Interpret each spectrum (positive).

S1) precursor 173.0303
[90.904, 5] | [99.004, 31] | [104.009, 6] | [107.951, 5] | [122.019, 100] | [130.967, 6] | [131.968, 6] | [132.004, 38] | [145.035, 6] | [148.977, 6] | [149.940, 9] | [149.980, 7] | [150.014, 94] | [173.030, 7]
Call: No confident match or formula. tR 3.4 min.

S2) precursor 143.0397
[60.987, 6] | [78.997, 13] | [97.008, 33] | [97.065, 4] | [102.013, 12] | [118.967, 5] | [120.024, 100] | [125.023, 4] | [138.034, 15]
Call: No confident match or formula. tR 3.5 min.

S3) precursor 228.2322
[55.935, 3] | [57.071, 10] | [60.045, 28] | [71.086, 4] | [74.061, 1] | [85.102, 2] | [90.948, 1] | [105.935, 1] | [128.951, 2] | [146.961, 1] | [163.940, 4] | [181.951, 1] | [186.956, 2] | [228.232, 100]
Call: C14H30NO+; most likely C14H29NO as [M+H]+. No structure assigned. tR 3.5 min.
Ranked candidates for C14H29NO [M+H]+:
- N-dodecylacetamide, CCCCCCCCCCCCNC(C)=O, p=0.48
- not listed, p=0.52
Peaks:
- 228.232 precursor
- 85.102 C6H13+ (loss of C8H17NO)
- 71.086 C5H11+ (loss of C9H19NO)
- 60.045 C2H6NO+ (loss of C12H24)
- 57.071 C4H9+ (loss of C10H21NO)

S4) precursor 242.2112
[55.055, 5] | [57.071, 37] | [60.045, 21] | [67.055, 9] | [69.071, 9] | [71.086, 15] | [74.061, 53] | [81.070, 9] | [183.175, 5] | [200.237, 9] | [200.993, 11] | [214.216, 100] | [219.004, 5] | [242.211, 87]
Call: The ion is C14H28NO2+. tR 3.9 min.
Peaks:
- 242.211 precursor
- 214.216 C13H28NO+ (loss of CO)
- 183.175 C12H23O+ (loss of C2H5NO)
- 81.070 C6H9+ (loss of C8H19NO2)
- 74.061 C3H8NO+ (loss of C11H20O)
- 71.086 C5H11+ (loss of C9H17NO2)
- 69.071 C5H9+ (loss of C9H19NO2)
- 67.055 C5H7+ (loss of C9H21NO2)
- 60.045 C2H6NO+ (loss of C12H22O)
- 57.071 C4H9+ (loss of C10H19NO2)
- 55.055 C4H7+ (loss of C10H21NO2)

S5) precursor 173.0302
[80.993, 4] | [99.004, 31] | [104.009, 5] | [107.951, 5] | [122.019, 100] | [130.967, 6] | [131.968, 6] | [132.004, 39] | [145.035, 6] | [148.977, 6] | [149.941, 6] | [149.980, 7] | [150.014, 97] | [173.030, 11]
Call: No confident match or formula. tR 3.8 min.

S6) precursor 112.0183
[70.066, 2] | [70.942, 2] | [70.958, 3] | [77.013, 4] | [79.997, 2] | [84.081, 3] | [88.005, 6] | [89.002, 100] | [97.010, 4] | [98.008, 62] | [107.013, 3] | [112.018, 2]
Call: No confident match or formula. tR 3.5 min.

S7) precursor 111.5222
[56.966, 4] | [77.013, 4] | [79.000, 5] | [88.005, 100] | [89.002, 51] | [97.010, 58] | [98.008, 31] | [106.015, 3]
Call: Unassigned. tR 3.7 min.

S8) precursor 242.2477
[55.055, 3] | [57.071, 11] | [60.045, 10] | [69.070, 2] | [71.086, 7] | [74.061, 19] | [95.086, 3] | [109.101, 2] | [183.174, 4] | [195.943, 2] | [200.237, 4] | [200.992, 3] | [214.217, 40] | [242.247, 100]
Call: C15H32NO+; most likely C15H31NO as [M+H]+. No structure assigned. tR 2.8 min.
Peaks:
- 242.247 precursor
- 214.217 C13H28NO+ (loss of C2H4)
- 183.174 C12H23O+ (loss of C3H9N)
- 109.101 C8H13+ (loss of C7H19NO)
- 95.086 C7H11+ (loss of C8H21NO)
- 74.061 C3H8NO+ (loss of C12H24)
- 71.086 C5H11+ (loss of C10H21NO)
- 69.070 C5H9+ (loss of C10H23NO)
- 60.045 C2H6NO+ (loss of C13H26)
- 57.071 C4H9+ (loss of C11H23NO)
- 55.055 C4H7+ (loss of C11H25NO)

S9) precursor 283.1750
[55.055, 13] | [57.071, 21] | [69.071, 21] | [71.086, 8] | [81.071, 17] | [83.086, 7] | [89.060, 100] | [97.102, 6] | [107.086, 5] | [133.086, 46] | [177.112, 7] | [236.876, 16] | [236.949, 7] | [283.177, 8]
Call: Hexaethylene glycol, OCCOCCOCCOCCOCCOCCO; C12H26O7, [M+H]+. No standard was run. tR 2.9 min.
Ranked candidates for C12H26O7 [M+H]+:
- Hexaethylene glycol, OCCOCCOCCOCCOCCOCCO, p=0.91
- not listed, p=0.09
Peaks:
- 283.177 precursor
- 177.112 C8H17O4+ (loss of C4H10O3)
- 133.086 C6H13O3+ (loss of C6H14O4)
- 107.086 C8H11+ (loss of C4H16O7)
- 97.102 C7H13+ (loss of C5H14O7)
- 89.060 C4H9O2+ (loss of C8H18O5)
- 83.086 C6H11+
- 81.071 C6H9+
- 71.086 C5H11+
- 69.071 C5H9+
- 57.071 C4H9+
- 55.055 C4H7+

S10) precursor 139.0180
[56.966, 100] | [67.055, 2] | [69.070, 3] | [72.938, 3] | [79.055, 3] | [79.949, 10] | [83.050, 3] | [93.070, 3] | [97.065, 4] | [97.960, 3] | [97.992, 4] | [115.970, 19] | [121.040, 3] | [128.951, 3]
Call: Not annotated. tR 2.8 min.

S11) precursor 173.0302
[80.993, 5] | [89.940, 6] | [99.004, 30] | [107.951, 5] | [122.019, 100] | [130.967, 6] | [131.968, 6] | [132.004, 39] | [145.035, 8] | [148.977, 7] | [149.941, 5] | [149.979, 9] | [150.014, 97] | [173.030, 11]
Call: Unknown. tR 4.0 min.

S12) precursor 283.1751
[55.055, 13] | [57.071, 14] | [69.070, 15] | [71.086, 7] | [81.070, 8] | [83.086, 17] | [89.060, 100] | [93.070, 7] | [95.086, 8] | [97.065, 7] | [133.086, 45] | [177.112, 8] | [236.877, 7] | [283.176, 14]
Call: Hexaethylene glycol, OCCOCCOCCOCCOCCOCCO; C12H26O7, [M+H]+. No standard was run. tR 3.5 min.
Ranked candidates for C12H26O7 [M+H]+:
- Hexaethylene glycol, OCCOCCOCCOCCOCCOCCO, p=0.91
- not listed, p=0.09
Peaks:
- 283.176 precursor
- 177.112 C8H17O4+ (loss of C4H10O3)
- 133.086 C6H13O3+ (loss of C6H14O4)
- 97.065 C6H9O+ (loss of C6H18O6)
- 95.086 C7H11+ (loss of C5H16O7)
- 93.070 C7H9+ (loss of C5H18O7)
- 89.060 C4H9O2+ (loss of C8H18O5)
- 83.086 C6H11+
- 81.070 C6H9+
- 71.086 C5H11+
- 69.070 C5H9+
- 57.071 C4H9+
- 55.055 C4H7+

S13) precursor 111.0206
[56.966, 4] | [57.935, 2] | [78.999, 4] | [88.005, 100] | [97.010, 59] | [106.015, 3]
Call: Not annotated. tR 3.7 min.

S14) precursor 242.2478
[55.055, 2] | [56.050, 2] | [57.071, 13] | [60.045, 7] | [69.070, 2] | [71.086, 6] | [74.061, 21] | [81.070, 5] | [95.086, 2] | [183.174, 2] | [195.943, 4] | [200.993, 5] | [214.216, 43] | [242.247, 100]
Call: C15H32NO+; most likely C15H31NO as [M+H]+. No structure assigned. tR 3.2 min.
Peaks:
- 242.247 precursor
- 214.216 C13H28NO+ (loss of C2H4)
- 183.174 C12H23O+ (loss of C3H9N)
- 95.086 C7H11+ (loss of C8H21NO)
- 81.070 C6H9+ (loss of C9H23NO)
- 74.061 C3H8NO+ (loss of C12H24)
- 71.086 C5H11+ (loss of C10H21NO)
- 69.070 C5H9+ (loss of C10H23NO)
- 60.045 C2H6NO+ (loss of C13H26)
- 57.071 C4H9+ (loss of C11H23NO)
- 56.050 C3H6N+ (loss of C12H26O)
- 55.055 C4H7+ (loss of C11H25NO)

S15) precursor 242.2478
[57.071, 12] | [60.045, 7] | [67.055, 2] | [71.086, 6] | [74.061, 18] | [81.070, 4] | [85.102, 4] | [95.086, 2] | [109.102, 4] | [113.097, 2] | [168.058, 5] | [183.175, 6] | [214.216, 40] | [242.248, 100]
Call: C15H32NO+; most likely C15H31NO as [M+H]+. No structure assigned. tR 3.9 min.
Peaks:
- 242.248 precursor
- 214.216 C13H28NO+ (loss of C2H4)
- 183.175 C12H23O+ (loss of C3H9N)
- 113.097 C7H13O+ (loss of C8H19N)
- 109.102 C8H13+ (loss of C7H19NO)
- 95.086 C7H11+ (loss of C8H21NO)
- 85.102 C6H13+ (loss of C9H19NO)
- 81.070 C6H9+ (loss of C9H23NO)
- 74.061 C3H8NO+ (loss of C12H24)
- 71.086 C5H11+ (loss of C10H21NO)
- 67.055 C5H7+ (loss of C10H25NO)
- 60.045 C2H6NO+ (loss of C13H26)
- 57.071 C4H9+ (loss of C11H23NO)

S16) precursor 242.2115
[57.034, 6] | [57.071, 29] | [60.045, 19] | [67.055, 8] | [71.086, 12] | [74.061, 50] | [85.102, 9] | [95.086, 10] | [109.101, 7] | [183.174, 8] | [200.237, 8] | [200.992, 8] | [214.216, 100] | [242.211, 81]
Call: The ion is C14H28NO2+. tR 3.2 min.
Peaks:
- 242.211 precursor
- 214.216 C13H28NO+ (loss of CO)
- 183.174 C12H23O+ (loss of C2H5NO)
- 109.101 C8H13+ (loss of C6H15NO2)
- 95.086 C7H11+ (loss of C7H17NO2)
- 85.102 C6H13+ (loss of C8H15NO2)
- 74.061 C3H8NO+ (loss of C11H20O)
- 71.086 C5H11+ (loss of C9H17NO2)
- 67.055 C5H7+ (loss of C9H21NO2)
- 60.045 C2H6NO+ (loss of C12H22O)
- 57.071 C4H9+ (loss of C10H19NO2)
- 57.034 C3H5O+ (loss of C11H23NO)

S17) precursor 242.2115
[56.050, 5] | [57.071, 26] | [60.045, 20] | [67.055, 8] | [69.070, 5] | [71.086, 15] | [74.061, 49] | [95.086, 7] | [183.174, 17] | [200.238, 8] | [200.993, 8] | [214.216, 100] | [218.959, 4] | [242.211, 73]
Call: The ion is C14H28NO2+. tR 3.0 min.
Peaks:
- 242.211 precursor
- 214.216 C13H28NO+ (loss of CO)
- 183.174 C12H23O+ (loss of C2H5NO)
- 95.086 C7H11+ (loss of C7H17NO2)
- 74.061 C3H8NO+ (loss of C11H20O)
- 71.086 C5H11+ (loss of C9H17NO2)
- 69.070 C5H9+ (loss of C9H19NO2)
- 67.055 C5H7+ (loss of C9H21NO2)
- 60.045 C2H6NO+ (loss of C12H22O)
- 57.071 C4H9+ (loss of C10H19NO2)
- 56.050 C3H6N+ (loss of C11H22O2)

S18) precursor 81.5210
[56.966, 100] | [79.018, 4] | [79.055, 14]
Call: Unknown. tR 2.9 min.

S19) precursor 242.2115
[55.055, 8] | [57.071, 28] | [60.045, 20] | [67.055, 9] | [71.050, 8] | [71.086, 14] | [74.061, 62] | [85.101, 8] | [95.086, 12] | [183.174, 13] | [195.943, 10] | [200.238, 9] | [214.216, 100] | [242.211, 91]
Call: The ion is C14H28NO2+. tR 2.8 min.
Peaks:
- 242.211 precursor
- 214.216 C13H28NO+ (loss of CO)
- 183.174 C12H23O+ (loss of C2H5NO)
- 95.086 C7H11+ (loss of C7H17NO2)
- 85.101 C6H13+ (loss of C8H15NO2)
- 74.061 C3H8NO+ (loss of C11H20O)
- 71.086 C5H11+ (loss of C9H17NO2)
- 71.050 C4H7O+ (loss of C10H21NO)
- 67.055 C5H7+ (loss of C9H21NO2)
- 60.045 C2H6NO+ (loss of C12H22O)
- 57.071 C4H9+ (loss of C10H19NO2)
- 55.055 C4H7+ (loss of C10H21NO2)

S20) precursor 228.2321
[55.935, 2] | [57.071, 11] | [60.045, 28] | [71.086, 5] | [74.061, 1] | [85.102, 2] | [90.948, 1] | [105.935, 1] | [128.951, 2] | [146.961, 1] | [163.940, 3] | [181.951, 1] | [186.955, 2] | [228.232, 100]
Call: C14H30NO+; most likely C14H29NO as [M+H]+. No structure assigned. tR 3.1 min.
Ranked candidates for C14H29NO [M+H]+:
- N-dodecylacetamide, CCCCCCCCCCCCNC(C)=O, p=0.48
- not listed, p=0.52
Peaks:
- 228.232 precursor
- 85.102 C6H13+ (loss of C8H17NO)
- 71.086 C5H11+ (loss of C9H19NO)
- 60.045 C2H6NO+ (loss of C12H24)
- 57.071 C4H9+ (loss of C10H21NO)

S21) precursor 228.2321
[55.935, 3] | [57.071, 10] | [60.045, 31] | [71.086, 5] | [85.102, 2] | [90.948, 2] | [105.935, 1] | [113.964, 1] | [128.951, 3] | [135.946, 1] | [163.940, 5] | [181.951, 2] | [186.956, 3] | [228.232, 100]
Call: C14H30NO+; most likely C14H29NO as [M+H]+. No structure assigned. tR 3.7 min.
Ranked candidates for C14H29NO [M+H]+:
- N-dodecylacetamide, CCCCCCCCCCCCNC(C)=O, p=0.48
- not listed, p=0.52
Peaks:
- 228.232 precursor
- 85.102 C6H13+ (loss of C8H17NO)
- 71.086 C5H11+ (loss of C9H19NO)
- 60.045 C2H6NO+ (loss of C12H24)
- 57.071 C4H9+ (loss of C10H21NO)

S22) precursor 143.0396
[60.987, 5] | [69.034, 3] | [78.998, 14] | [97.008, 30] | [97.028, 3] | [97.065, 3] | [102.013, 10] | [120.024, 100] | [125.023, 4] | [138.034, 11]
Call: Not annotated. tR 2.8 min.

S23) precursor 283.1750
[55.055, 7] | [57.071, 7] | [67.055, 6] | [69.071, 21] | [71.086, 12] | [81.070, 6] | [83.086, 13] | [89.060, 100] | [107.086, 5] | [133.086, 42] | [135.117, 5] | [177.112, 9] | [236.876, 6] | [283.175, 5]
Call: Hexaethylene glycol, OCCOCCOCCOCCOCCOCCO; C12H26O7, [M+H]+. No standard was run. tR 2.7 min.
Ranked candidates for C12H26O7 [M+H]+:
- Hexaethylene glycol, OCCOCCOCCOCCOCCOCCO, p=0.91
- not listed, p=0.09
Peaks:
- 283.175 precursor
- 177.112 C8H17O4+ (loss of C4H10O3)
- 135.117 C10H15+ (loss of C2H12O7)
- 133.086 C6H13O3+ (loss of C6H14O4)
- 107.086 C8H11+ (loss of C4H16O7)
- 89.060 C4H9O2+ (loss of C8H18O5)
- 83.086 C6H11+
- 81.070 C6H9+
- 71.086 C5H11+
- 69.071 C5H9+
- 67.055 C5H7+
- 57.071 C4H9+
- 55.055 C4H7+

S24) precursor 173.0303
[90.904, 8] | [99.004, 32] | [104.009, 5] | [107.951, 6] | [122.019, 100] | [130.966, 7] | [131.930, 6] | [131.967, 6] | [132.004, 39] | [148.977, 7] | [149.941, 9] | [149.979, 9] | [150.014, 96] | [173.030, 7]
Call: Unassigned. tR 3.2 min.

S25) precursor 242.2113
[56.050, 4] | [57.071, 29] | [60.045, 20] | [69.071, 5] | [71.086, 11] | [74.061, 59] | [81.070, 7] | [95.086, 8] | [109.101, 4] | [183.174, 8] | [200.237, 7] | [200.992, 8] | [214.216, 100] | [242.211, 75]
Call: The ion is C14H28NO2+. tR 3.4 min.
Peaks:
- 242.211 precursor
- 214.216 C13H28NO+ (loss of CO)
- 183.174 C12H23O+ (loss of C2H5NO)
- 95.086 C7H11+ (loss of C7H17NO2)
- 81.070 C6H9+ (loss of C8H19NO2)
- 74.061 C3H8NO+ (loss of C11H20O)
- 71.086 C5H11+ (loss of C9H17NO2)
- 69.071 C5H9+ (loss of C9H19NO2)
- 60.045 C2H6NO+ (loss of C12H22O)
- 57.071 C4H9+ (loss of C10H19NO2)

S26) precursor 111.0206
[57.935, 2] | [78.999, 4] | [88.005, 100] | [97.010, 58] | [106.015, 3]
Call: Unassigned. tR 3.9 min.

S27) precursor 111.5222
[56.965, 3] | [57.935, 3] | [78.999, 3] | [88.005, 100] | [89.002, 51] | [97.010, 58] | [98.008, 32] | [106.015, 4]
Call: Unassigned. tR 3.9 min.

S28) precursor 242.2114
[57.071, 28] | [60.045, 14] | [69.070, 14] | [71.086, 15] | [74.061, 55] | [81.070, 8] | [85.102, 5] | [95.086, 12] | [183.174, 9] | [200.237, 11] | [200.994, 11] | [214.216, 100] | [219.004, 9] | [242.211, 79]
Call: The ion is C14H28NO2+. tR 3.6 min.
Peaks:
- 242.211 precursor
- 214.216 C13H28NO+ (loss of CO)
- 183.174 C12H23O+ (loss of C2H5NO)
- 95.086 C7H11+ (loss of C7H17NO2)
- 85.102 C6H13+ (loss of C8H15NO2)
- 81.070 C6H9+ (loss of C8H19NO2)
- 74.061 C3H8NO+ (loss of C11H20O)
- 71.086 C5H11+ (loss of C9H17NO2)
- 69.070 C5H9+ (loss of C9H19NO2)
- 60.045 C2H6NO+ (loss of C12H22O)
- 57.071 C4H9+ (loss of C10H19NO2)

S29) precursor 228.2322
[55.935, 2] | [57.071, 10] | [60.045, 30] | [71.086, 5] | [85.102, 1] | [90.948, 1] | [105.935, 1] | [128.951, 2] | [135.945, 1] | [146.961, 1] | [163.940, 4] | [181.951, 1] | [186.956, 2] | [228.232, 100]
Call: C14H30NO+; most likely C14H29NO as [M+H]+. No structure assigned. tR 3.3 min.
Ranked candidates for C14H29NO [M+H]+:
- N-dodecylacetamide, CCCCCCCCCCCCNC(C)=O, p=0.48
- not listed, p=0.52
Peaks:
- 228.232 precursor
- 85.102 C6H13+ (loss of C8H17NO)
- 71.086 C5H11+ (loss of C9H19NO)
- 60.045 C2H6NO+ (loss of C12H24)
- 57.071 C4H9+ (loss of C10H21NO)

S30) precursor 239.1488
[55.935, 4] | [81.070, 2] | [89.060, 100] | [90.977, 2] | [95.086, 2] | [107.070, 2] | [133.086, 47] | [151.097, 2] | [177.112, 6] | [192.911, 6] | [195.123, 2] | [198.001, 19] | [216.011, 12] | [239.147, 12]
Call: The ion is C10H23O6+. tR 3.9 min.
Peaks:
- 239.147 precursor
- 177.112 C8H17O4+ (loss of C2H6O2)
- 133.086 C6H13O3+ (loss of C4H10O3)
- 89.060 C4H9O2+ (loss of C6H14O4)

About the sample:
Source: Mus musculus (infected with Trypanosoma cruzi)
MS platform: Q Exactive
Treatment: vehicle
Latitude and longitude as deposited: 35.19 N, 97.44 W
Method: polar C18, positive mode, Q Exactive
Health: chronic Chagas disease
Extract: methanol (100%)
Material: blood plasma
Dataset: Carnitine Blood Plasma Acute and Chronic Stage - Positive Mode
